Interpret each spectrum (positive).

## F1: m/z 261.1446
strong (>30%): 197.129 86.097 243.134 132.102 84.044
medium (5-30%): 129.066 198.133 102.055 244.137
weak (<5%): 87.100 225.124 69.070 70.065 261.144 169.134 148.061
Ion C11H21N2O5+, likely [M+H]+ of C11H20N2O5; structure open. tR 1.2 min.
Fragment ions: 84.044: C4H6NO+ loss of C7H15NO4; 86.097: C5H12N+ loss of C6H9NO5; 102.055: C4H8NO2+ loss of C7H13NO3; 129.066: C5H9N2O2+ loss of C6H12O3; 132.102: C6H14NO2+ loss of C5H7NO3; 197.129: C10H17N2O2+ loss of CH2O2 + H2O; 225.124: C11H17N2O3+ loss of 2 H2O; 243.134: C11H19N2O4+ loss of H2O; 261.144: C11H21N2O5+ precursor
Candidates for C11H20N2O5 [M+H]+, with the chance of each: Glu-Leu, CC(C)CC(NC(=O)C(N)CCC(=O)O)C(=O)O (0.19); glutamylisoleucine, CCC(C)C(NC(=O)C(N)CCC(=O)O)C(=O)O (0.10); not listed (0.71)

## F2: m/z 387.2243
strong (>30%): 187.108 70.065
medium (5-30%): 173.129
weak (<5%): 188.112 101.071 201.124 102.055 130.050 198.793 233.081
Ion C17H31N4O6+, likely [M+H]+ of C17H30N4O6; structure open. tR 1.2 min.
Fragment ions: 70.065: C4H8N+; 173.129: C8H17N2O2+; 187.108: C8H15N2O3+
Candidates for C17H30N4O6 [M+H]+, with the chance of each: CC(NC(=O)C1CCCN1C(=O)C(NC(=O)C(N)C(C)O)C(C)C)C(=O)O (in silico) (0.21); not listed (0.79)

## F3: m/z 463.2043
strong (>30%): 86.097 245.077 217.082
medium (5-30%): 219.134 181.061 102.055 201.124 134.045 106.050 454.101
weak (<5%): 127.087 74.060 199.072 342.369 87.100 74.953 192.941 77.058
Ion C18H31N4O10+, likely [M+H]+ of C18H30N4O10; structure open. tR 1.2 min.
Fragment ions: 74.060: C3H8NO+; 86.097: C5H12N+; 102.055: C4H8NO2+; 106.050: C3H8NO3+; 127.087: C6H11N2O+; 134.045: C4H8NO4+; 181.061: C8H9N2O3+; 199.072: C8H11N2O4+; 201.124: C9H17N2O3+; 217.082: C8H13N2O5+; 219.134: C9H19N2O4+; 245.077: C9H13N2O6+
Candidates for C18H30N4O10 [M+H]+, with the chance of each: CC(C)CC(NC(=O)C(CCC(=O)O)NC(=O)C(N)CC(=O)O)C(=O)NC(CO)C(=O)O (in silico) (0.06); CCC(C)C(NC(=O)C(CCC(=O)O)NC(=O)C(N)CC(=O)O)C(=O)NC(CO)C(=O)O (in silico) (0.04); not listed (0.90)

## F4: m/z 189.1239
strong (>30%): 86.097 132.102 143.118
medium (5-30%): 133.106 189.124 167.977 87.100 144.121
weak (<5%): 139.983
Ion C8H17N2O3+, likely [M+H]+ of C8H16N2O3; structure open. tR 1.3 min.
Fragment ions: 86.097: C5H12N+ loss of C3H5NO3; 132.102: C6H14NO2+ loss of C2H3NO; 143.118: C7H15N2O+ loss of CH2O2; 189.124: C8H17N2O3+ precursor
Candidates for C8H16N2O3 [M+H]+, with the chance of each: Gly-Ile, CCC(C)C(NC(=O)CN)C(=O)O (0.15); Gly-Leu, CC(C)CC(NC(=O)CN)C(=O)O (0.12); not listed (0.73)

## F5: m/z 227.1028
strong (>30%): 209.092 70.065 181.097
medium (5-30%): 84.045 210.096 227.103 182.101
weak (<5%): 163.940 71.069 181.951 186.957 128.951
The ion is C10H15N2O4+. May be an in-source fragment. tR 1.4 min.
Fragment ions: 70.065: C4H8N+ loss of C6H7NO4; 84.045: C4H6NO+ loss of C6H9NO3; 181.097: C9H13N2O2+ loss of CH2O2; 209.092: C10H13N2O3+ loss of H2O; 227.103: C10H15N2O4+ precursor

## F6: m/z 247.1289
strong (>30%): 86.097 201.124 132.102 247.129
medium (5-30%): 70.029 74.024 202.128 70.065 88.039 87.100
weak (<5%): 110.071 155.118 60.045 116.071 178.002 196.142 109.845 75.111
Ion C10H19N2O5+, likely [M+H]+ of C10H18N2O5; structure open. tR 1.6 min.
Fragment ions: 60.045: C2H6NO+ loss of C8H13NO4; 70.029: C3H4NO+ loss of C7H15NO4; 70.065: C4H8N+ loss of C6H11NO5; 74.024: C2H4NO2+ loss of C8H15NO3; 86.097: C5H12N+ loss of C5H7NO5; 88.039: C3H6NO2+ loss of C7H13NO3; 132.102: C6H14NO2+ loss of C4H5NO3; 155.118: C8H15N2O+ loss of C2H4O4; 201.124: C9H17N2O3+ loss of CH2O2; 247.129: C10H19N2O5+ precursor
Candidates for C10H18N2O5 [M+H]+, with the chance of each: beta-Aspartylleucine, CC(C)CC(NC(=O)CC(N)C(=O)O)C(=O)O (0.43); Asp-Ile, CCC(C)C(NC(=O)C(N)CC(=O)O)C(=O)O (0.03); not listed (0.54)

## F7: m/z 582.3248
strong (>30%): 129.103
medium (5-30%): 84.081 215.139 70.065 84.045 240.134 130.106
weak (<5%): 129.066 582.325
The ion is C26H44N7O8+. Class: Polypeptides. tR 1.6 min.
Fragment ions: 70.065: C4H8N+; 84.045: C4H6NO+; 84.081: C5H10N+; 129.066: C5H9N2O2+; 129.103: C6H13N2O+; 215.139: C10H19N2O3+; 240.134: C11H18N3O3+; 582.325: C26H44N7O8+ precursor

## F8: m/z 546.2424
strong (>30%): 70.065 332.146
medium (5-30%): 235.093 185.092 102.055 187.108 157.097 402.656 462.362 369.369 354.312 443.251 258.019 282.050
Ion C22H36N5O11+, likely [M+H]+ of C22H35N5O11; structure open. tR 1.6 min.
Fragment ions: 70.065: C4H8N+; 102.055: C4H8NO2+; 157.097: C7H13N2O2+; 185.092: C8H13N2O3+; 187.108: C8H15N2O3+; 235.093: C8H15N2O6+; 332.146: C13H22N3O7+; 443.251: C20H35N4O7+ loss of C2HNO4
Candidates for C22H35N5O11 [M+H]+, with the chance of each: CC(C)C(NC(=O)C(N)CC(=O)O)C(=O)N1CCCC1C(=O)NC(CO)C(=O)NC(CCC(=O)O)C(=O)O (in silico) (0.08); CC(C)C(N)C(=O)NC(CC(=O)O)C(=O)N1CCCC1C(=O)NC(CO)C(=O)NC(CCC(=O)O)C(=O)O (in silico) (0.04); not listed (0.88)

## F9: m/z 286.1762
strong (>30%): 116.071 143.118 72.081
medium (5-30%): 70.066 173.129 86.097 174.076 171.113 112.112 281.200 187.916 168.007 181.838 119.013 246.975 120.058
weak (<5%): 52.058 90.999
Ion C13H24N3O4+, likely [M+H]+ of C13H23N3O4; structure open. Class: Carboxylic acids and derivatives. tR 1.7 min.
Fragment ions: 70.066: C4H8N+; 72.081: C4H10N+; 86.097: C5H12N+; 112.112: C7H14N+ loss of C6H10N2O4; 116.071: C5H10NO2+ loss of C8H14N2O2; 143.118: C7H15N2O+ loss of C6H9NO3; 171.113: C8H15N2O2+ loss of C5H9NO2; 173.129: C8H17N2O2+ loss of C5H7NO2; 174.076: C7H12NO4+ loss of C6H12N2
Candidates for C13H23N3O4 [M+H]+, with the chance of each: Ala-Val-Pro, CC(N)C(=O)NC(C(=O)N1CCCC1C(=O)O)C(C)C (0.51); Val-Ala-Pro, CC(NC(=O)C(N)C(C)C)C(=O)N1CCCC1C(=O)O (0.04); CC(C)CC(N)C(=O)NCC(=O)N1CCCC1C(=O)O (0.04); not listed (0.41)

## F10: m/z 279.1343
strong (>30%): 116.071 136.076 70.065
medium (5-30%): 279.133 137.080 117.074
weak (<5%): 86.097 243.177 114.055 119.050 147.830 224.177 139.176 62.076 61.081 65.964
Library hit: tyrosyl-proline; C14H18N2O4; [M+H]+; c1(O)ccc(CC(N)C(=O)N2CCCC2C(=O)O)cc1. Regioisomers cannot be ruled out by MS2. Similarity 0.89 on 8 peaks. tR 1.8 min.
Fragment ions: 70.065: C4H8N+ pyrrolinium (proline/pyrrolidine immonium); 86.097: C5H12N+ loss of C9H7NO4; 114.055: C5H8NO2+ from *N1CCCC1C(=O)O; 116.071: C5H10NO2+ from *N1CCCC1C(=O)O; 119.050: C8H7O+ loss of C6H12N2O3; 136.076: C8H10NO+ tyrosine immonium; 279.133: C14H19N2O4+ precursor

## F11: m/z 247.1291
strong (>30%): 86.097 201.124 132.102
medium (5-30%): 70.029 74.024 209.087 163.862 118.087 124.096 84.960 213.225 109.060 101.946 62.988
Ion C10H19N2O5+, likely [M+H]+ of C10H18N2O5; structure open. tR 1.9 min.
Fragment ions: 70.029: C3H4NO+ loss of C7H15NO4; 74.024: C2H4NO2+ loss of C8H15NO3; 86.097: C5H12N+ loss of C5H7NO5; 118.087: C5H12NO2+ loss of C5H7NO3; 132.102: C6H14NO2+ loss of C4H5NO3; 201.124: C9H17N2O3+ loss of CH2O2
Candidates for C10H18N2O5 [M+H]+, with the chance of each: beta-Aspartylleucine, CC(C)CC(NC(=O)CC(N)C(=O)O)C(=O)O (0.43); Asp-Ile, CCC(C)C(NC(=O)C(N)CC(=O)O)C(=O)O (0.03); not listed (0.54)

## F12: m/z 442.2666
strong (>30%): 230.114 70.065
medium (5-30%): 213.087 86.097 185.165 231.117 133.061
Ion C20H36N5O6+, likely [M+H]+ of C20H35N5O6; structure open. tR 1.9 min.
Fragment ions: 70.065: C4H8N+; 86.097: C5H12N+; 133.061: C4H9N2O3+; 185.165: C10H21N2O+; 213.087: C9H13N2O4+; 230.114: C9H16N3O4+
Candidates for C20H35N5O6 [M+H]+, with the chance of each: CC(C)CC(N)C(=O)NC(C(=O)N1CCCC1C(=O)NC(CC(N)=O)C(=O)O)C(C)C (in silico) (0.07); CCC(C)C(N)C(=O)NC(C(=O)N1CCCC1C(=O)NC(CC(N)=O)C(=O)O)C(C)C (in silico) (0.04); not listed (0.89)

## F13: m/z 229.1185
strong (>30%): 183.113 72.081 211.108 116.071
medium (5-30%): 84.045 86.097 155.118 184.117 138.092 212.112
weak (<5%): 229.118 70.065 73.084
The ion is C10H17N2O4+. Class: Carboxylic acids and derivatives. May be an in-source fragment. tR 2.0 min.
Fragment ions: 72.081: C4H10N+ loss of C6H7NO4; 84.045: C4H6NO+ loss of C6H11NO3; 86.097: C5H12N+ loss of C5H5NO4; 116.071: C5H10NO2+ loss of C5H7NO2; 138.092: C8H12NO+ loss of C2H5NO3; 155.118: C8H15N2O+ loss of C2H2O3; 183.113: C9H15N2O2+ loss of CH2O2; 211.108: C10H15N2O3+ loss of H2O; 229.118: C10H17N2O4+ precursor

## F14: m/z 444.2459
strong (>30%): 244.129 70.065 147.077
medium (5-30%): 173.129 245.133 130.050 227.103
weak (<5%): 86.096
Ion C19H34N5O7+, likely [M+H]+ of C19H33N5O7; structure open. tR 2.3 min.
Fragment ions: 70.065: C4H8N+; 130.050: C5H8NO3+; 147.077: C5H11N2O3+; 173.129: C8H17N2O2+; 227.103: C10H15N2O4+; 244.129: C10H18N3O4+
Candidates for C19H33N5O7 [M+H]+, with the chance of each: CCC(C)C(NC(=O)C(N)CO)C(=O)N1CCCC1C(=O)NC(CCC(N)=O)C(=O)O (in silico) (0.13); CC(C)CC(NC(=O)C(N)CO)C(=O)N1CCCC1C(=O)NC(CCC(N)=O)C(=O)O (in silico) (0.06); not listed (0.81)

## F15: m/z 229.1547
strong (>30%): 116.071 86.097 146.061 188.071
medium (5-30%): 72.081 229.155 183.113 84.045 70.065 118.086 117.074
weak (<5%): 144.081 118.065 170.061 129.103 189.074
The ion is C11H21N2O3+. Class: Carboxylic acids and derivatives. May be an in-source fragment. tR 2.3 min.
Fragment ions: 70.065: C4H8N+ loss of C7H13NO3; 72.081: C4H10N+ loss of C7H11NO3; 84.045: C4H6NO+ loss of C7H15NO2; 86.097: C5H12N+ loss of C6H9NO3; 116.071: C5H10NO2+ loss of C6H11NO; 118.086: C5H12NO2+ loss of C6H9NO; 144.081: C10H10N+ loss of CH11NO3; 183.113: C9H15N2O2+ loss of C2H6O; 229.155: C11H21N2O3+ precursor

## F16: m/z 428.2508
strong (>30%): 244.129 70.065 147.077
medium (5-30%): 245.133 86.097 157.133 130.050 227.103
Ion C19H34N5O6+, likely [M+H]+ of C19H33N5O6; structure open. tR 2.4 min.
Fragment ions: 70.065: C4H8N+; 86.097: C5H12N+; 130.050: C5H8NO3+; 147.077: C5H11N2O3+; 157.133: C8H17N2O+; 227.103: C10H15N2O4+; 244.129: C10H18N3O4+ loss of C9H16N2O2
Candidates for C19H33N5O6 [M+H]+, with the chance of each: CCC(C)C(NC(=O)C(C)N)C(=O)N1CCCC1C(=O)NC(CCC(N)=O)C(=O)O (in silico) (0.10); CC(C)CC(NC(=O)C(C)N)C(=O)N1CCCC1C(=O)NC(CCC(N)=O)C(=O)O (in silico) (0.07); not listed (0.83)

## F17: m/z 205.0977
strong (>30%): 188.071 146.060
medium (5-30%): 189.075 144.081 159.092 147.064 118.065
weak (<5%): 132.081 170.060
[M+H]+ of Tryptophan (C11H12N2O2); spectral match. NC(Cc1c[nH]c2ccccc12)C(=O)O Ambiguous: O=C(O)CNCc1c[nH]c2ccccc12 fits too. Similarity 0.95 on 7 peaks. tR 2.4 min.
Fragment ions: 118.065: C8H8N+ loss of C3H5NO2; 132.081: C9H10N+ loss of C2H3NO2; 144.081: C10H10N+ loss of CH3NO2; 146.060: C9H8NO+ loss of C2H5NO; 159.092: C10H11N2+ loss of CH2O2; 170.060: C11H8NO+ loss of H2O + NH3; 188.071: C11H10NO2+ loss of NH3

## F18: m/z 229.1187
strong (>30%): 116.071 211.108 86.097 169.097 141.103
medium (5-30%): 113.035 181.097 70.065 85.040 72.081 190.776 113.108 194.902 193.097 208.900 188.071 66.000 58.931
The ion is C10H17N2O4+. tR 2.5 min.
Fragment ions: 70.065: C4H8N+ loss of C6H9NO4; 72.081: C4H10N+ loss of C6H7NO4; 85.040: C3H5N2O+ loss of C7H12O3; 86.097: C5H12N+ loss of C5H5NO4; 113.035: C4H5N2O2+ loss of C6H12O2; 113.108: C6H13N2+ loss of C4H4O4; 116.071: C5H10NO2+ loss of C5H7NO2; 141.103: C7H13N2O+ loss of C3H4O3; 169.097: C8H13N2O2+ loss of C2H4O2; 181.097: C9H13N2O2+ loss of CH4O2; 193.097: C10H13N2O2+ loss of 2 H2O; 211.108: C10H15N2O3+ loss of H2O

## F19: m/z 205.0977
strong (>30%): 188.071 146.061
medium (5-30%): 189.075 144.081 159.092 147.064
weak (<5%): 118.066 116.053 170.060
Putatively Tryptophan (C11H12N2O2, [M+H]+): NC(Cc1c[nH]c2ccccc12)C(=O)O The isomer O=C(O)CNCc1c[nH]c2ccccc12 fits about as well. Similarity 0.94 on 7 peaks. tR 2.6 min.
Fragment ions: 118.066: C8H8N+ loss of C3H5NO2; 144.081: C10H10N+ loss of CH3NO2; 146.061: C9H8NO+ loss of C2H5NO; 159.092: C10H11N2+ loss of CH2O2; 170.060: C11H8NO+ loss of H2O + NH3; 188.071: C11H10NO2+ loss of NH3

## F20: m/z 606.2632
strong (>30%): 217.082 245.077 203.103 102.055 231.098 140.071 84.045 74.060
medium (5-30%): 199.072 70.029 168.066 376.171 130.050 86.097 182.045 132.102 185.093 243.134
Ion C24H40N5O13+, likely [M+H]+ of C24H39N5O13; structure open. tR 2.7 min.
Fragment ions: 70.029: C3H4NO+; 74.060: C3H8NO+; 84.045: C4H6NO+; 86.097: C5H12N+; 102.055: C4H8NO2+; 130.050: C5H8NO3+; 132.102: C6H14NO2+; 140.071: C7H10NO2+; 168.066: C8H10NO3+; 182.045: C8H8NO4+; 185.093: C8H13N2O3+; 199.072: C8H11N2O4+; 203.103: C8H15N2O4+; 217.082: C8H13N2O5+; 231.098: C9H15N2O5+; 243.134: C11H19N2O4+; 245.077: C9H13N2O6+; 376.171: C15H26N3O8+

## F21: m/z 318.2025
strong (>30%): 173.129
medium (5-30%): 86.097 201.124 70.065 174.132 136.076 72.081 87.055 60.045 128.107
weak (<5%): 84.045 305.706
Ion C14H28N3O5+, likely [M+H]+ of C14H27N3O5; structure open. Class: Carboxylic acids and derivatives. tR 2.9 min.
Fragment ions: 60.045: C2H6NO+; 70.065: C4H8N+; 72.081: C4H10N+; 84.045: C4H6NO+; 86.097: C5H12N+; 87.055: C3H7N2O+; 128.107: C7H14NO+ loss of C7H14N2O4; 136.076: C8H10NO+ loss of C6H18N2O4; 173.129: C8H17N2O2+ loss of C6H11NO3; 201.124: C9H17N2O3+ loss of C5H11NO2
Candidates for C14H27N3O5 [M+H]+, with the chance of each: Ser-Ile-Val, CCC(C)C(NC(=O)C(N)CO)C(=O)NC(C(=O)O)C(C)C (0.35); Ser-Leu-Val, CC(C)CC(NC(=O)C(N)CO)C(=O)NC(C(=O)O)C(C)C (0.11); not listed (0.54)

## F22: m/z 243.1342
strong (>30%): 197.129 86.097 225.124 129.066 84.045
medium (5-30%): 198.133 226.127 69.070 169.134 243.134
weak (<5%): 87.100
Ion C11H19N2O4+, likely [M+H]+ of C11H18N2O4; structure open. Class: Carboxylic acids and derivatives. tR 3.0 min.
Fragment ions: 69.070: C5H9+ loss of C6H10N2O4; 84.045: C4H6NO+ loss of C7H13NO3; 86.097: C5H12N+ loss of C6H7NO4; 129.066: C5H9N2O2+ loss of C6H10O2; 169.134: C9H17N2O+ loss of C2H2O3; 197.129: C10H17N2O2+ loss of CH2O2; 225.124: C11H17N2O3+ loss of H2O; 243.134: C11H19N2O4+ precursor
Candidates for C11H18N2O4 [M+H]+, with the chance of each: 3-(5-butan-2-yl-3,6-dioxopiperazin-2-yl)propanoic acid, CCC(C)C1NC(=O)C(CCC(=O)O)NC1=O (0.07); PyroglutamylIsoleucine, CCC(C)C(NC(=O)C1CCC(=O)N1)C(=O)O (0.06); Pyroglutamylleucine, CC(C)CC(NC(=O)C1CCC(=O)N1)C(=O)O (0.05); not listed (0.82)

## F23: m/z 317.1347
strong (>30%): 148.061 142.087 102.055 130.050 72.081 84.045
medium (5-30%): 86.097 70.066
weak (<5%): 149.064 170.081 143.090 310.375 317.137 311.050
Ion C13H21N2O7+, likely [M+H]+ of C13H20N2O7; structure open. tR 3.1 min.
Fragment ions: 70.066: C4H8N+; 72.081: C4H10N+; 84.045: C4H6NO+; 86.097: C5H12N+; 102.055: C4H8NO2+; 130.050: C5H8NO3+ loss of C8H13NO4; 142.087: C7H12NO2+ loss of C6H9NO5; 148.061: C5H10NO4+ loss of C8H11NO3; 317.137: C13H21N2O7+ precursor
Candidates for C13H20N2O7 [M+H]+, with the chance of each: CC(=O)C(=O)NC(C(=O)NC(CCC(=O)O)C(=O)O)C(C)C (in silico) (0.12); not listed (0.88)

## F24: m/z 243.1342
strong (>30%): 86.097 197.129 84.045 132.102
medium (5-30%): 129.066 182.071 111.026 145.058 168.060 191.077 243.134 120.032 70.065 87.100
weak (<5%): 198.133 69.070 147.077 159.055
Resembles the [M+H]+ spectrum of Pyroglutamylvaline (CC(C)C(NC(=O)C1CCC(=O)N1)C(=O)O, m/z 229.1183); the precursor differs by +CH2. Formula C11H18N2O4, [M+H]+. The formula is firmer than the structure. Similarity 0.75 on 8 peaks. tR 3.2 min.
Fragment ions: 69.070: C5H9+ loss of C6H10N2O4; 70.065: C4H8N+ loss of C7H11NO4; 84.045: C4H6NO+ loss of C7H13NO3; 86.097: C5H12N+ loss of C6H7NO4; 129.066: C5H9N2O2+ loss of C6H10O2; 132.102: C6H14NO2+ loss of C5H5NO2; 197.129: C10H17N2O2+ loss of CH2O2; 243.134: C11H19N2O4+ precursor

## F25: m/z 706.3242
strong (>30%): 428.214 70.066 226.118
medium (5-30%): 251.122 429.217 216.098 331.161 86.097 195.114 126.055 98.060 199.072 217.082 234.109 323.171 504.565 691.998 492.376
Ion C32H48N7O9S+, likely [M+H]+ of C32H47N7O9S; structure open. Class: Polypeptides. tR 3.5 min.
Fragment ions: 70.066: C4H8N+; 86.097: C5H12N+; 98.060: C5H8NO+; 126.055: C6H8NO2+; 195.114: C10H15N2O2+; 216.098: C8H14N3O4+; 217.082: C8H13N2O5+; 226.118: C10H16N3O3+; 234.109: C8H16N3O5+; 251.122: C13H19N2OS+
Candidates for C32H47N7O9S [M+H]+, with the chance of each: CSCCC(N)C(=O)NC(Cc1ccccc1)C(=O)N1CCCC1C(=O)N1CCCC1C(=O)NC(CCC(N)=O)C(=O)NC(CO)C(=O)O (in silico) (0.18); not listed (0.82)

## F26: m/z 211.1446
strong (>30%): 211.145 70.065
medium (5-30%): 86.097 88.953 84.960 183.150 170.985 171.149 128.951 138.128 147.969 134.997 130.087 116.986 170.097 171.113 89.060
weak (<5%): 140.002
The ion is C11H19N2O2+. May be an in-source fragment. tR 3.6 min.
Fragment ions: 70.065: C4H8N+ loss of C7H11NO2; 86.097: C5H12N+ loss of C6H7NO2; 130.087: C6H12NO2+ loss of C5H7N; 138.128: C9H16N+ loss of C2H3NO2; 171.113: C8H15N2O2+ loss of C3H4; 183.150: C10H19N2O+ loss of CO; 211.145: C11H19N2O2+ precursor

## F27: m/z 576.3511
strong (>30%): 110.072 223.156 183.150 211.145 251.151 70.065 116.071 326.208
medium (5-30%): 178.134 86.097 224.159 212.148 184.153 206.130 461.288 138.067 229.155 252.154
Ion C28H46N7O6+, likely [M+H]+ of C28H45N7O6; structure open. tR 3.7 min.
Fragment ions: 70.065: C4H8N+; 86.097: C5H12N+; 110.072: C5H8N3+; 116.071: C5H10NO2+; 138.067: C6H8N3O+; 178.134: C10H16N3+; 183.150: C10H19N2O+; 206.130: C11H16N3O+; 211.145: C11H19N2O2+; 229.155: C11H21N2O3+; 326.208: C16H28N3O4+; 461.288: C23H37N6O4+ loss of C5H9NO2
Candidates for C28H45N7O6 [M+H]+, with the chance of each: CC(C)CC(NC(=O)C1CCCN1C(=O)C(CC(C)C)NC(=O)C(N)Cc1cnc[nH]1)C(=O)N1CCCC1C(=O)O (0.30); CC(C)CC(N)C(=O)NC(Cc1cnc[nH]1)C(=O)N1CCCC1C(=O)NC(CC(C)C)C(=O)N1CCCC1C(=O)O (in silico) (0.04); not listed (0.66)

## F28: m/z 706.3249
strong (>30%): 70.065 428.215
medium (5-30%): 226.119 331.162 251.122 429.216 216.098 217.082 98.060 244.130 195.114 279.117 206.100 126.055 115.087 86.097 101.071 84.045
Ion C32H48N7O9S+, likely [M+H]+ of C32H47N7O9S; structure open. Class: Polypeptides. tR 3.7 min.
Fragment ions: 70.065: C4H8N+; 84.045: C4H6NO+; 86.097: C5H12N+; 98.060: C5H8NO+; 101.071: C4H9N2O+; 115.087: C5H11N2O+; 126.055: C6H8NO2+; 195.114: C10H15N2O2+; 216.098: C8H14N3O4+; 217.082: C8H13N2O5+; 226.119: C10H16N3O3+; 244.130: C10H18N3O4+; 251.122: C13H19N2OS+; 331.162: C13H23N4O6+; 428.215: C18H30N5O7+
Candidates for C32H47N7O9S [M+H]+, with the chance of each: CSCCC(N)C(=O)NC(Cc1ccccc1)C(=O)N1CCCC1C(=O)N1CCCC1C(=O)NC(CCC(N)=O)C(=O)NC(CO)C(=O)O (in silico) (0.19); not listed (0.81)

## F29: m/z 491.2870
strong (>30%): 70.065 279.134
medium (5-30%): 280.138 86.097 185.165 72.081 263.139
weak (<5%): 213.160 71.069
Ion C25H39N4O6+, likely [M+H]+ of C25H38N4O6; structure open. tR 3.8 min.
Fragment ions: 70.065: C4H8N+; 72.081: C4H10N+; 86.097: C5H12N+; 185.165: C10H21N2O+; 263.139: C14H19N2O3+; 279.134: C14H19N2O4+
Candidates for C25H38N4O6 [M+H]+, with the chance of each: CCC(C)C(N)C(=O)NC(C(=O)N1CCCC1C(=O)NC(Cc1ccc(O)cc1)C(=O)O)C(C)C (in silico) (0.08); CCC(C)C(NC(=O)C(N)C(C)C)C(=O)N1CCCC1C(=O)NC(Cc1ccc(O)cc1)C(=O)O (in silico) (0.03); not listed (0.89)

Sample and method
Species: Staphylococcus aureus
Acquired on: Q Exactive
Preparation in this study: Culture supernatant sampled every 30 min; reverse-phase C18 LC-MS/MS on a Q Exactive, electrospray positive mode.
Time: 150 min
Method: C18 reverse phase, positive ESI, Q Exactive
Strain: USA300
Medium: cation-adjusted Mueller-Hinton broth
Material: culture supernatant
Dataset: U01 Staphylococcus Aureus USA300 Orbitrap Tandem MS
Tags: RPMI, CA-MHB, Exometabolomics
